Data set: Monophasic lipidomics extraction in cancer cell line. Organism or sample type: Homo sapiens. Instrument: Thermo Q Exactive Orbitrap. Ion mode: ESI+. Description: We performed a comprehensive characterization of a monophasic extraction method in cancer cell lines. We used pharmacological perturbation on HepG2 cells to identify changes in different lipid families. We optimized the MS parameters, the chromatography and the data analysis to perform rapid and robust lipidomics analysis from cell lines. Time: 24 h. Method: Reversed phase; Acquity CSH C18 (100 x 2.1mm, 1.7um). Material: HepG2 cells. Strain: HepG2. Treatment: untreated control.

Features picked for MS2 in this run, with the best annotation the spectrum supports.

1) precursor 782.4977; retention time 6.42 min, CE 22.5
56.912 5
64.010 5
67.055 7 C5H7+
77.065 5
79.055 5 C6H7+
155.912 5
177.222 5
256.234 6
310.115 5
313.274 48 C19H37O3+
387.921 5
597.489 100
721.880 7
Assignment: Fragments are those of a phosphatidylserine. Mass fits PS 36:5, C42H72NO10P, as [M+H]+.

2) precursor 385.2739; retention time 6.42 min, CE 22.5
58.055 7
66.892 8
67.054 31 C5H7+
79.054 9 C6H7+
81.070 14 C6H9+
88.112 13
93.070 12 C7H9+
95.086 12 C7H11+
105.070 10 C8H9+
119.085 14 C9H11+
133.101 9 C10H13+
134.838 8
358.253 8
385.272 100 precursor
Assignment: Ion formula C25H37O3+; adduct and structure open. Estimated probability 0.91.

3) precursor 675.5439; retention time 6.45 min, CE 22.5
86.096 1
184.073 100 C5H15NO4P+
Assignment: C37H76N2O6P+; most likely C37H75N2O6P as [M+H]+. No structure assigned. Estimated probability 0.95.

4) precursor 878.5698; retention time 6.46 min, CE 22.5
184.073 100 C5H15NO4P+
252.268 4
264.269 20 C18H34N+
272.260 1
458.693 1
506.495 6 C33H64NO2+
518.493 17 C34H64NO2+
520.509 1
536.501 17 C34H66NO3+
610.732 1
666.730 1
792.649 2
847.460 1
878.565 5 precursor
Assignment: [M+H]+ of PC 44:12, C52H80NO8P (rule-based lipid annotation).

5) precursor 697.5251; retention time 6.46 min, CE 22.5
70.939 4
86.097 15 C5H12N+
89.864 3
143.002 3
146.982 12 C2H5NaO4P+
151.095 3
177.784 3
284.243 3
389.041 3
403.298 3
514.460 74
533.441 4
638.450 100 C34H66NNaO6P+ (loss of C3H9N)
697.526 48 precursor
Assignment: [M+Na]+ of SM 32:1;O2, C37H75N2O6P. Estimated probability 0.94.

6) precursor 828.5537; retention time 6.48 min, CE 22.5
184.073 100 C5H15NO4P+
272.158 2
388.051 1
440.441 1
492.586 2
534.759 2
569.531 2
828.553 6 precursor
Assignment: phosphatidylcholine; PC 40:9; C48H78NO8P; [M+H]+.

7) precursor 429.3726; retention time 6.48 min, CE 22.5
57.070 6 C4H9+
71.086 5 C5H11+
85.101 4 C6H13+
149.096 4 C10H13O+
163.112 20 C11H15O+
165.091 83 C10H13O2+
175.112 4 C12H15O+
177.091 6 C11H13O2+
191.107 8 C12H15O2+
205.123 8 C13H17O2+
219.138 8 C14H19O2+
401.339 5 C27H45O2+ (loss of C2H4)
411.363 5 C29H47O+ (loss of H2O)
429.373 100 precursor
Assignment: Ion formula C29H49O2+; adduct and structure open. Likely class: Prenol lipids. Estimated probability 0.99.

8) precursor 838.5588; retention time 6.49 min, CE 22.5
60.062 1
119.086 1
215.830 1
276.027 1
339.257 2
339.289 100 C21H39O3+
339.331 3
385.274 36
447.784 1
561.487 3
677.272 1
Assignment: Ion formula C46H81NO10P+; adduct and structure open. Likely class: Glycerophospholipids. Estimated probability 0.99.

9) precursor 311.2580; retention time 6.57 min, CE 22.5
57.034 4 C3H5O+
57.070 5 C4H9+
67.055 8 C5H7+
69.070 9 C5H9+
71.900 4
81.070 8 C6H9+
83.086 9 C6H11+
97.101 6 C7H13+
123.116 4 C9H15+
135.117 7 C10H15+
311.257 100 precursor
Assignment: Ion formula C19H35O3+; adduct and structure open. Likely class: Glycerolipids. Estimated probability 1.00.

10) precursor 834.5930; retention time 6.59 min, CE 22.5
88.112 63 C5H14N+
115.868 7
236.237 63 C16H30N+
264.269 89 C18H34N+
474.468 29 C32H60NO+
492.479 100 C32H62NO2+
501.151 8
540.774 8
816.575 16
Assignment: C44H84NO13+; most likely C44H83NO13 as [M+H]+. No structure assigned. Likely class: Sphingolipids. Estimated probability 0.94.

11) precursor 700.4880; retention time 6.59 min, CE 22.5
53.968 5
86.097 21 C5H12N+
126.901 5
146.982 100 C2H5NaO4P+
211.253 5
220.169 5 C14H22NO+
238.791 5
495.439 28
517.423 73
539.932 6
641.411 61
645.962 6
671.859 7
700.486 78 precursor
Assignment: C36H72NNaO8P+; most likely C36H72NO8P as [M+Na]+. No structure assigned. Likely class: Glycerophospholipids. Estimated probability 0.95.

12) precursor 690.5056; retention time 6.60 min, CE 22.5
88.112 2
131.175 2
170.057 2
176.803 2
184.073 100 C5H15NO4P+
196.074 3
265.104 2
324.882 2
395.161 2
437.147 2
449.897 2
510.330 2
690.505 10 precursor
Assignment: Level 3: PC 29:1 | C37H72NO8P | [M+H]+. Sum composition; the individual chains are not resolved.

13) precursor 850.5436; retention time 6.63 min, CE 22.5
71.071 3
88.112 3
93.070 3
165.205 3
177.163 4
199.061 3
244.241 3
285.242 6 C17H33O3+
313.275 29 C19H37O3+
573.488 100 C37H65O4+
650.494 4
804.939 4
Assignment: [M+NH4]+ of PI 34:3, C43H77O13P (rule-based lipid annotation).

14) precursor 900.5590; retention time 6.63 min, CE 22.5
81.069 1
91.054 1
93.070 1
95.086 3
119.086 1
239.238 1
313.274 6 C19H37O3+
623.503 100
Assignment: phosphatidylinositol; PI 38:6; C47H79O13P; [M+NH4]+.

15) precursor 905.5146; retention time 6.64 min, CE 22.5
68.948 2
214.146 2
281.227 2
283.019 100 C6H13NaO9P+
437.899 2
623.505 18 C41H67O4+
645.484 36
905.516 34 precursor
Assignment: [M+Na]+ of PI 38:6, C47H79O13P. Estimated probability 0.97.

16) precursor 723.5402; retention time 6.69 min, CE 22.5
86.096 24 C5H12N+
88.021 7
88.112 7 C5H14N+
126.852 5
146.979 6
316.918 6
353.808 6
426.377 7
540.476 100
664.470 95 C36H68NNaO6P+ (loss of C3H9N)
723.545 58 precursor
Assignment: [M+Na]+ of SM 34:2;O2, C39H77N2O6P. Estimated probability 0.96.

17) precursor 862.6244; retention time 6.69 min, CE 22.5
72.894 3
210.916 3
252.270 5 C17H34N+
264.268 100 C18H34N+
282.279 14 C18H36NO+
433.794 3
490.506 4
501.797 3
502.498 12
520.509 77 C34H66NO2+
844.611 16
Assignment: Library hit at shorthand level: Hex2Cer 18:1;O2/16:0 | C46H87NO13 | [M+H]+. Compound class: dihexosylceramide.

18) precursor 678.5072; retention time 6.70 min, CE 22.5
86.096 1
184.073 100 C5H15NO4P+
678.507 7 precursor
Assignment: C36H73NO8P+; most likely C36H72NO8P as [M+H]+. No structure assigned. Likely class: Glycerophospholipids. Estimated probability 1.00.

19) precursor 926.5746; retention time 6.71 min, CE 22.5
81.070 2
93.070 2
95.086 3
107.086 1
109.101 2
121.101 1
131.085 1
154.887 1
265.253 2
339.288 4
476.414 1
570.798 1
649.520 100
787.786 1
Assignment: PI 40:7, C49H81O13P, [M+NH4]+; phosphatidylinositol by its class-specific fragments.

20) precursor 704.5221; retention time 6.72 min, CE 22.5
86.096 1
184.073 100 C5H15NO4P+
704.522 5 precursor
Assignment: C38H75NO8P+; most likely C38H74NO8P as [M+H]+. No structure assigned. Likely class: Glycerophospholipids. Estimated probability 1.00.

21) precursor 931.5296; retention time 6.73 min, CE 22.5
283.019 100 C6H13NaO9P+
297.980 2
299.951 2
301.103 2
401.453 2
406.249 2
441.243 2
502.975 2
649.520 11
671.500 37
689.508 3
818.134 2
840.600 2
931.532 30 precursor
Assignment: C49H81NaO13P+; most likely C49H81O13P as [M+Na]+. No structure assigned. Likely class: Glycerophospholipids. Estimated probability 0.97.

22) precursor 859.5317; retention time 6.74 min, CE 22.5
81.070 6 C6H9+
95.086 4 C7H11+
177.164 6 C13H21+
181.785 4
205.078 4
243.210 5 C18H27+
311.258 4 C19H35O3+
339.289 32 C21H39O3+
353.419 4
355.773 4
599.503 100 C39H67O4+
639.572 4 C43H75O3+
649.449 4
729.457 5
Assignment: C45H80O13P+; most likely C45H79O13P as [M+H]+. No structure assigned. Likely class: Glycerophospholipids. Estimated probability 0.96.

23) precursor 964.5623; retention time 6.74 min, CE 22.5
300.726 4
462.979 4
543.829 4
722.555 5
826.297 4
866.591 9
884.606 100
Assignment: No confident match or formula.

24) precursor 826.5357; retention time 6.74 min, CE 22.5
86.097 16 C5H12N+
121.851 10
129.059 10
146.982 37 C2H5NaO4P+
162.049 9
184.073 83
239.055 9
492.410 10
549.488 100
570.331 11 C31H50NNaO5P+
643.473 84
728.507 55
767.459 49 C43H69NaO8P+ (loss of C3H9N)
Assignment: [M+Na]+ of PC 38:7, C46H78NO8P. This ion alone may not settle the call. Estimated probability 0.93.

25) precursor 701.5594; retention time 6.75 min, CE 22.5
86.096 1
184.073 100 C5H15NO4P+
Assignment: [M+H]+ of SM 34:2;O2, C39H77N2O6P. Estimated probability 0.99.

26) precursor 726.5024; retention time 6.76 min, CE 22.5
86.096 34 C5H12N+
112.887 1
146.982 100 C2H5NaO4P+
184.073 10
371.804 2
521.456 31
543.373 2
543.439 82
664.829 2
667.430 81 C35H65NaO8P+ (loss of C3H9N)
726.504 89 precursor
Assignment: [M+Na]+ of PC 30:1, C38H74NO8P. Estimated probability 0.97.

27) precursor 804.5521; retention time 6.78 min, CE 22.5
86.096 2
184.073 100 C5H15NO4P+
804.554 5 precursor
Assignment: [M+H]+ of PC 38:7, C46H78NO8P. Estimated probability 1.00.

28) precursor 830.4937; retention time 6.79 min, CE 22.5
86.096 1
120.966 4
184.073 100
207.998 60 C3H8NNaO6P+
395.413 1
533.844 1
623.507 9
645.487 22
743.462 2
807.768 1
830.496 6 precursor
Assignment: Ion formula C44H74NNaO10P+; adduct and structure open. Likely class: Glycerophospholipids. Estimated probability 0.97.

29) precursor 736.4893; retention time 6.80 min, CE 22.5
67.055 1
71.086 2
81.070 4
88.112 2
93.070 3
95.086 3
123.118 1
131.086 1
145.101 1
184.074 2
211.206 5 C14H27O+
285.243 3
354.278 1
595.472 100 C39H63O4+
Assignment: phosphatidylethanolamine; PE 36:6; C41H70NO8P; [M+H]+.

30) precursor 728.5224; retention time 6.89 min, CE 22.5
86.096 2
184.073 100 C5H15NO4P+
728.522 6 precursor
Assignment: [M+H]+ of PC 32:3, C40H74NO8P. Estimated probability 0.97.

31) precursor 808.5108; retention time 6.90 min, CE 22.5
67.055 3
71.086 2
79.054 2
81.070 4
88.039 3
91.054 4 C7H7+
93.070 3
95.085 5 C7H11+
105.070 2
109.101 2
184.073 6
239.236 2
313.275 8 C19H37O3+
623.504 100
Assignment: phosphatidylserine; PS 38:6; C44H74NO10P; [M+H]+.

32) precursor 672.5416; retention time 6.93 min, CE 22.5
133.858 3
236.237 56 C16H30N+
252.269 4 C17H34N+
264.269 100 C18H34N+
264.295 6
282.279 4
364.368 3
409.967 4
473.090 3
474.467 20 C32H60NO+
476.484 5 C32H62NO+
492.475 33 C32H62NO2+
626.383 3
654.529 21 C38H72NO7+ (loss of H2O)
Assignment: Lipid: HexCer 32:1;O2 (C38H73NO8, [M+H]+).

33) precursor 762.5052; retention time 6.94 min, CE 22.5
67.054 3
69.055 5
79.054 2
81.070 4
91.054 2
93.070 3
95.086 3
119.085 2
121.101 3
131.086 3
135.117 3
237.221 4
311.259 4
621.488 100 C41H65O4+
Assignment: phosphatidylethanolamine; PE 38:7; C43H72NO8P; [M+H]+.
